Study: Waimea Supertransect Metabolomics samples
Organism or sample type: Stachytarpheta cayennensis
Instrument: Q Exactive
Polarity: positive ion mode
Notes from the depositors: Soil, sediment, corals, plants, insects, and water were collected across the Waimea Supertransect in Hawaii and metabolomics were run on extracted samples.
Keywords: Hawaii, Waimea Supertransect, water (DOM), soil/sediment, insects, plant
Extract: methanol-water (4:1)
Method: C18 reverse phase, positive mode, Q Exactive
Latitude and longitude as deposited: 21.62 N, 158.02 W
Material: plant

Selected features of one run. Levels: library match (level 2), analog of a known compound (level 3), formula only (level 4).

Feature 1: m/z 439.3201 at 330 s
5 to 25%: 95.086 [C7H11+], 107.086 [C8H11+], 109.102 [C8H13+], 121.101 [C9H13+], 133.101 [C10H13+], 147.117 [C11H15+], 161.132 [C12H17+], 185.132 [C14H17+], 199.148 [C15H19+], 201.163 [C15H21+], 231.174 [C16H23O+], 391.298 | over 25%: 119.086 [C9H11+], 145.101 [C11H13+], 159.117 [C12H15+], 173.132 [C13H17+], 187.148 [C14H19+], 203.143 [C14H19O+], 229.158 [C16H21O+], 403.299 [C29H39O+ loss of 2 H2O], 421.310 [C29H41O2+ loss of H2O], 439.320 [C29H43O3+ (precursor)]
Best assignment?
Level 3: related to the [M+H-H2O]+ ion of 9-acetyl-17-hydroxy-10,14-dimethyl-20-oxahexacyclo[11.9.0.0<2,10>.0<4,9>.0<14, 19>.0<19,21>]docosane, CC(=O)C12CCCCC1CC1C3CC4OC45CC(O)CCC5(C)C3CCC12C, with +C4H6O (+70.0419 Da). Ion formula C29H43O3+. Treat the relationship as a lead only.

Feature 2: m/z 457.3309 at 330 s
5 to 25%: 81.071 [C6H9+], 95.086 [C7H11+], 105.070 [C8H9+], 107.086 [C8H11+], 109.102 [C8H13+], 121.101 [C9H13+], 131.086 [C10H11+], 133.101 [C10H13+], 137.096 [C9H13O+], 145.101 [C11H13+], 157.101 [C12H13+], 159.117 [C12H15+], 187.148 [C14H19+], 199.148 [C15H19+], 201.164 [C15H21+], 205.158 [C14H21O+], 421.310 [C29H41O2+ loss of 2 H2O], 439.320 [C29H43O3+ loss of H2O] | over 25%: 119.085 [C9H11+], 203.143 [C14H19O+], 245.190 [C17H25O+], 457.331 [C29H45O4+ (precursor)]
Which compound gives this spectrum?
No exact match. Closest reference: 9-acetyl-17-hydroxy-10,14-dimethyl-20-oxahexacyclo[11.9.0.0<2,10>.0<4,9>.0<14, 19>.0<19,21>]docosane, CC(=O)C12CCCCC1CC1C3CC4OC45CC(O)CCC5(C)C3CCC12C ([M+H]+ 387.2894), shifted by +70.0419 (+C4H6O). Ion C29H45O4+, neutral C29H44O4. The formula is firmer than the structure.

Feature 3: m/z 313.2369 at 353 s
5 to 25%: 79.055 [C6H7+], 81.070 [C6H9+], 85.065 [C5H9O+], 93.070 [C7H9+], 95.050 [C6H7O+], 95.086 [C7H11+], 97.065 [C6H9O+], 107.086 [C8H11+], 109.065 [C7H9O+], 109.102 [C8H13+], 111.081 [C7H11O+], 131.070 [C6H11O3+], 137.060 [C8H9O2+], 149.132 [C11H17+], 165.091 [C10H13O2+], 183.174 [C12H23O+], 295.227 [C18H31O3+ loss of H2O] | over 25%: 83.086 [C6H11+], 97.102 [C7H13+], 113.060 [C6H9O2+], 167.143 [C11H19O+], 277.216 [C18H29O2+ loss of 2 H2O]
What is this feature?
The ion is C18H33O4+. Confidence 0.99.

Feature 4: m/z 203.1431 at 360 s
up to 5%: 79.055 [C6H7+], 95.086, 105.070 [C8H9+ loss of C6H10O], 107.086, 117.070, 119.086 [C9H11+ loss of C5H8O], 121.102, 128.062, 131.085, 142.078, 147.081, 156.093, 159.117, 170.109, 175.148 | 5 to 25%: 97.065 [C6H9O+], 129.070 [C10H9+ loss of C4H10O], 157.101 [C12H13+ loss of C2H6O] | over 25%: 143.085 [C11H11+ loss of C3H8O], 145.101 [C11H13+ loss of C3H6O], 185.132 [C14H17+ loss of H2O], 203.143 [C14H19O+ (precursor)]
What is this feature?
The ion is C14H19O+. Confidence 1.00.

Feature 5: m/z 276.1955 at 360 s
5 to 25%: 81.070 [C6H9+], 91.055 [C7H7+], 93.070 [C7H9+], 99.987, 105.070 [C8H9+], 117.070 [C9H9+], 119.086 [C9H11+], 129.070 [C10H9+], 131.085 [C10H11+], 133.101 [C10H13+], 134.104, 147.080 [C10H11O+], 152.947, 157.101 [C12H13+], 171.081, 175.075 [C11H11O2+], 189.091 [C12H13O2+ loss of C5H13N], 213.127 [C15H17O+ loss of C2H9NO] | over 25%: 143.085 [C11H11+], 145.101 [C11H13+], 185.132 [C14H17+ loss of C3H9NO2], 203.142 [C14H19O+ loss of C3H7NO]
What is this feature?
The ion is C17H26NO2+. Confidence 0.99.

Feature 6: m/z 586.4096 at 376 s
5 to 25%: 81.070 [C6H9+], 84.045, 119.086 [C9H11+], 123.117 [C9H15+], 147.117 [C11H15+], 189.164 [C14H21+], 201.163 [C15H21+] | over 25%: 95.086 [C7H11+], 97.102 [C7H13+], 107.086 [C8H11+], 109.101 [C8H13+], 121.101 [C9H13+], 130.050, 133.101 [C10H13+], 135.117 [C10H15+], 159.117 [C12H15+], 161.132 [C12H17+], 173.132 [C13H17+], 175.148 [C13H19+], 191.179 [C14H23+], 203.179 [C15H23+], 229.195 [C17H25+]
Best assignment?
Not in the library, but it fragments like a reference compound (C=C(C)C1CCC2(C(=O)OCC(N)(CO)CO)CCC3(C)C(CCC4C5(C)CCC(OC(C)=O)C(C)(C)C5CCC43C)C12) offset by -16.0313 = -CH4. Likely C35H55NO6, observed as [M+H]+. The formula is firmer than the structure.

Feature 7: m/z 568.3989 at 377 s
5 to 25%: 81.070 [C6H9+], 93.070 [C7H9+], 105.070 [C8H9+], 107.086 [C8H11+], 109.101 [C8H13+], 119.086 [C9H11+], 123.117 [C9H15+], 130.050 [C5H8NO3+], 133.101 [C10H13+], 135.117 [C10H15+], 147.116 [C11H15+], 149.133 [C11H17+], 161.132 [C12H17+], 173.132 [C13H17+], 175.148 [C13H19+], 189.164 [C14H21+], 201.164 [C15H21+], 203.180 [C15H23+], 421.346 [C30H45O+] | over 25%: 95.086 [C7H11+], 121.101 [C9H13+], 191.179 [C14H23+]
Which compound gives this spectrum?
The ion is C35H54NO5+. Confidence 1.00.

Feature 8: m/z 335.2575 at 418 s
5 to 25%: 79.055 [C6H7+], 91.055 [C7H7+], 105.070 [C8H9+], 107.086 [C8H11+], 109.101 [C8H13+], 119.086 [C9H11+], 121.101 [C9H13+], 123.117 [C9H15+], 131.086 [C10H11+], 133.101 [C10H13+], 135.117 [C10H15+], 145.101 [C11H13+], 147.116 [C11H15+], 159.117 [C12H15+], 161.133 [C12H17+], 173.132 [C13H17+], 243.211 [C18H27+ loss of C3H8O3], 261.221 [C18H29O+ loss of C3H6O2] | over 25%: 81.070 [C6H9+], 93.070 [C7H9+], 95.086 [C7H11+], 335.257 [C21H35O3+ (precursor)]
Best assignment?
The ion is C21H35O3+. Confidence 1.00.

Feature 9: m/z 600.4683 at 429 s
up to 5%: 93.129, 97.102, 163.207, 278.986, 282.199, 308.758, 310.346, 334.849, 359.224, 583.446 | 5 to 25%: 85.102 [C6H13+], 87.044, 117.091 [C6H13O2+], 177.112 [C8H17O4+] | over 25%: 89.060 [C4H9O2+], 133.086 [C6H13O3+]
What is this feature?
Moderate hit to Polidocanol, CCCCCCCCCCCCOCCOCCOCCOCCOCCOCCOCCOCCOCCO; C30H62O10 as [M+NH4]+. The formula is firmer than the structure. Branching and double-bond position are not determined by this spectrum.

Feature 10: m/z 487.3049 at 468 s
5 to 25%: 95.086 [C7H11+], 105.070 [C8H9+], 119.086 [C9H11+], 131.034 [C5H7O4+], 135.044 [C8H7O2+], 147.116 [C11H15+], 151.039 [C8H7O3+], 165.019 [C8H5O4+], 167.035 [C8H7O4+], 181.049 [C9H9O4+], 183.029 [C8H7O5+], 203.179 [C15H23+], 239.092 [C12H15O5+], 253.107 [C13H17O5+], 267.122 [C14H19O5+], 437.268 [C28H37O4+ loss of CH6O2] | over 25%: 113.024 [C5H5O3+], 133.101 [C10H13+], 179.034 [C9H7O4+], 197.044 [C9H9O5+], 211.060 [C10H11O5+], 469.295 [C29H41O5+ loss of H2O]
Annotation?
The ion is C29H43O6+. Confidence 1.00.

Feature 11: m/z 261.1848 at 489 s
up to 5%: 95.086, 105.070, 107.086, 109.102, 121.101, 159.117 [C12H15+] | 5 to 25%: 119.086 [C9H11+], 145.101 [C11H13+] | over 25%: 215.179 [C16H23+ loss of CH2O2], 261.185 [C17H25O2+ (precursor)]
Which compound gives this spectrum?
The ion is C17H25O2+. Confidence 1.00.

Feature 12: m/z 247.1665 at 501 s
up to 5%: 81.070, 83.086, 95.086, 109.102, 148.087 [C8H10N3+ loss of C4H9N3], 165.113, 247.166 [C12H19N6+ (precursor)] | 5 to 25%: 131.002, 149.012, 194.125 | over 25%: 124.087 [C6H10N3+]
Best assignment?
The ion is C12H19N6+. Confidence 1.00.

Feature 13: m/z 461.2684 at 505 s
5 to 25%: 111.081 [C7H11O+], 119.086 [C9H11+], 120.089, 121.101 [C9H13+], 133.101 [C10H13+], 145.101 [C11H13+], 147.117 [C11H15+], 157.102 [C12H13+], 159.117 [C12H15+], 161.096 [C11H13O+], 161.132 [C12H17+], 170.109, 171.117 [C13H15+], 173.096 [C12H13O+], 175.112 [C12H15O+], 185.132 [C14H17+], 187.112 [C13H15O+], 216.114 [C14H16O2+•] | over 25%: 189.127 [C13H17O+], 203.143 [C14H19O+], 213.127 [C15H17O+], 231.138 [C15H19O2+]
Identity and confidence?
Best ion formula, uncertain: C30H37O4+. Confidence 0.50.
